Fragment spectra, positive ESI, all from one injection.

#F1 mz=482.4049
strong (>30%): 89.060 133.086 283.175 [C12H27O7+]
medium (5-30%): 88.112 226.989 426.004 285.162
Call: Ion C25H56NO7+, likely [M+NH4]+ of C25H52O7; structure open. Likely class: Organooxygen compounds. (p = 0.91). RT = 19.1 min Collision energy 30.
Possible structures for C25H52O7 [M+NH4]+ (probability): 0.28 CCCCCCCCCCCCCOCCOCCOCCOCCOCCOCCO; 0.06 CCCCCCCCCCCC(C)OCCOCCOCCOCCOCCOCCO (in silico); 0.66 something else

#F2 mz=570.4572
strong (>30%): 133.086 [C6H13O3+] 89.059 [C4H9O2+]
medium (5-30%): 177.112 [C8H17O4+] 371.227 [C16H35O9+] 88.112 174.007 283.177 [C15H25NO4+•] 131.069 87.044 [C4H7O2+] 161.963 358.736 102.128 234.237 409.061
Call: Ion C29H64NO9+, likely [M+NH4]+ of C29H60O9; structure open. Likely class: Organooxygen compounds. (p = 0.92). RT = 19.1 min Collision energy 30.
Possible structures for C29H60O9 [M+NH4]+ (probability): 0.26 CCCCCCCCCCCC(C)OCCOCCOCCOCCOCCOCCOCCOCCO; 0.14 CCCCCCCCCCCCCOCCOCCOCCOCCOCCOCCOCCOCCO; 0.04 CCCCCCCCCCC(CC)OCCOCCOCCOCCOCCOCCOCCOCCO (in silico); 0.03 CCCCCCC(CCCCCC)OCCOCCOCCOCCOCCOCCOCCOCCO (in silico); 0.53 something else

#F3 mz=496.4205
strong (>30%): 89.060 133.086 283.175 [C12H27O7+] 177.113
medium (5-30%): 88.112 186.097
Call: Composition C26H58NO7+; not identified further. Likely class: Organooxygen compounds. (p = 0.92). RT = 19.1 min Collision energy 30.

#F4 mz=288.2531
strong (>30%): 106.086 [C4H12NO2+] 88.076 [C4H10NO+]
medium (5-30%): 227.201 [C14H27O2+ (loss of C2H7NO)] 288.254 [C16H34NO3+ (precursor)] 99.079
Call: Lauryl diethanolamide, CCCCCCCCCCCC(=O)N(CCO)CCO or a close isomer (C16H33NO3, [M+H]+). Likely class: Fatty Acyls. (p = 0.99). RT = 19.1 min Collision energy 30.
Possible structures for C16H33NO3 [M+H]+ (probability): 0.16 Lauryl diethanolamide, CCCCCCCCCCCC(=O)N(CCO)CCO; 0.84 something else

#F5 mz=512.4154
strong (>30%): 89.059 [C4H9O2+] 133.086 [C6H13O3+] 88.112 327.201 [C14H31O8+] 177.112 [C8H17O4+]
medium (5-30%): 102.127 264.193 59.060 256.265
Call: Composition C26H58NO8+; not identified further. Likely class: Organooxygen compounds. (p = 0.99). RT = 19.1 min Collision energy 30.

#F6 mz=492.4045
strong (>30%): 102.128 [C6H16N+]
medium (5-30%): 88.112 [C5H14N+] 59.060
weak (<5%): 74.096 [C4H12N+] 60.081 103.131
Call: Tentative composition C30H54NO4+. (p = 0.65). RT = 19.1 min Collision energy 30.

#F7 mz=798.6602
strong (>30%): 505.426 [C35H55NO+•] 541.425 [C35H57O4+] 555.443 161.132 [C12H17+] 109.101 [C8H13+] 121.102 [C9H13+] 119.086 [C9H11+] 93.070 [C7H9+] 283.227 [C17H31O3+] 238.129
Call: Composition C50H88NO6+; not identified further. Likely class: Glycerolipids. (p = 1.00). RT = 19.1 min Collision energy 30.

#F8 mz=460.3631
strong (>30%): 159.065 [C7H11O4+] 119.086 [C9H11+] 88.112 383.314 [C23H43O4+ (loss of C2H7NO2)] 102.128 59.060
medium (5-30%): 109.101 [C8H13+] 255.171 419.713
Call: Composition C25H50NO6+; not identified further. (p = 0.96). RT = 19.1 min Collision energy 30.

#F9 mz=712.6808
strong (>30%): 694.669 [C44H88NO4+ (loss of H2O)] 296.295 [C19H38NO+] 676.664 278.284 [C19H36N+] 314.306
medium (5-30%): 695.675 297.301 279.267 [C19H35O+] 398.400 95.085 [C7H11+] 266.285
Call: Ion C44H90NO5+, likely [M+H]+ of C44H89NO5; structure open. Likely class: Sphingolipids. (p = 0.99). RT = 19.1 min Collision energy 30.

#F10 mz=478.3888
strong (>30%): 88.112 [C5H14N+]
Call: Composition C29H52NO4+; not identified further. Likely class: Steroids and steroid derivatives. (p = 0.93). RT = 19.2 min Collision energy 30.

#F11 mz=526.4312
strong (>30%): 133.086 89.060 327.201 [C14H31O8+] 177.113
medium (5-30%): 102.127
Call: Ion C27H60NO8+, likely [M+NH4]+ of C27H56O8; structure open. Likely class: Organooxygen compounds. (p = 0.98). RT = 19.2 min Collision energy 30.
Possible structures for C27H56O8 [M+NH4]+ (probability): 0.19 CCCCCCCCCCCCCOCCOCCOCCOCCOCCOCCOCCO; 0.10 CCCCCCCCCCCC(C)OCCOCCOCCOCCOCCOCCOCCO (in silico); 0.71 something else

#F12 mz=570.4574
strong (>30%): 89.060 [C4H9O2+] 133.086 [C6H13O3+]
medium (5-30%): 177.112 [C8H17O4+] 88.112 371.224 102.128
Call: Ion C29H64NO9+, likely [M+NH4]+ of C29H60O9; structure open. Likely class: Organooxygen compounds. (p = 0.94). RT = 19.2 min Collision energy 30.
Possible structures for C29H60O9 [M+NH4]+ (probability): 0.26 CCCCCCCCCCCC(C)OCCOCCOCCOCCOCCOCCOCCOCCO; 0.14 CCCCCCCCCCCCCOCCOCCOCCOCCOCCOCCOCCOCCO; 0.04 CCCCCCCCCCC(CC)OCCOCCOCCOCCOCCOCCOCCOCCO (in silico); 0.03 CCCCCCC(CCCCCC)OCCOCCOCCOCCOCCOCCOCCOCCO (in silico); 0.53 something else

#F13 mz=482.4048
strong (>30%): 89.060 133.086 283.175 [C12H27O7+]
medium (5-30%): 177.112 110.061 431.514 301.919
Call: Ion C25H56NO7+, likely [M+NH4]+ of C25H52O7; structure open. Likely class: Organooxygen compounds. (p = 0.92). RT = 19.2 min Collision energy 30.
Possible structures for C25H52O7 [M+NH4]+ (probability): 0.28 CCCCCCCCCCCCCOCCOCCOCCOCCOCCOCCO; 0.06 CCCCCCCCCCCC(C)OCCOCCOCCOCCOCCOCCO (in silico); 0.66 something else

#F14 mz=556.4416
strong (>30%): 89.059 [C4H9O2+] 133.085 [C6H13O3+] 177.112 [C8H17O4+]
medium (5-30%): 88.112 382.467 364.449 371.225 353.195
Call: Composition C28H62NO9+; not identified further. Likely class: Organooxygen compounds. (p = 1.00). RT = 19.2 min Collision energy 30.

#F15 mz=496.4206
strong (>30%): 133.086 89.059 283.174 [C12H27O7+] 88.112 59.060
medium (5-30%): 177.112 224.022
Call: Composition C26H58NO7+; not identified further. (p = 0.92). RT = 19.2 min Collision energy 30.

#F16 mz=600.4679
strong (>30%): 89.060 [C4H9O2+] 133.085 [C6H13O3+] 177.112 [C8H17O4+]
medium (5-30%): 88.112 287.988 114.104
Call: Composition C30H66NO10+; not identified further. Likely class: Organooxygen compounds. (p = 0.99). RT = 19.2 min Collision energy 30.

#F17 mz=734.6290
strong (>30%): 297.242 [C18H33O3+] 505.424 [C32H57O4+] 519.441 477.396 121.101 [C9H13+] 95.085 [C7H11+]
medium (5-30%): 135.116 [C10H15+] 325.275 111.081 [C7H11O+] 163.148 [C12H19+] 97.101 [C7H13+] 123.117 [C9H15+] 221.014 191.179 [C14H23+] 506.422
Call: Lipid: TG 42:3 (C45H80O6, [M+NH4]+). Only the total of carbons and double bonds is known. RT = 19.2 min Collision energy 30.

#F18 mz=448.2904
strong (>30%): 88.112
medium (5-30%): 60.081 74.096 216.256 102.127 111.080 [C7H11O+]
Call: Precursor ion composition C22H42NO8+; no structure assigned. RT = 19.2 min Collision energy 30.

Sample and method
Species: Caenorhabditis elegans
Acquired on: Thermo Orbitrap ID-X Tribrid
Run details: genotype: osm-8(dr170) ptr-23(dr180) double mutant; medium: NGM plates with OP50, 51 mM NaCl; time: day 1 adult; material: whole worms (day 1 adults); method: positive mode lipidomics, C18; chromatography: Reversed phase; Thermo Accucore Vanquish C18+ UHPLC (100 x 2.1mm, 1.5um)
Title: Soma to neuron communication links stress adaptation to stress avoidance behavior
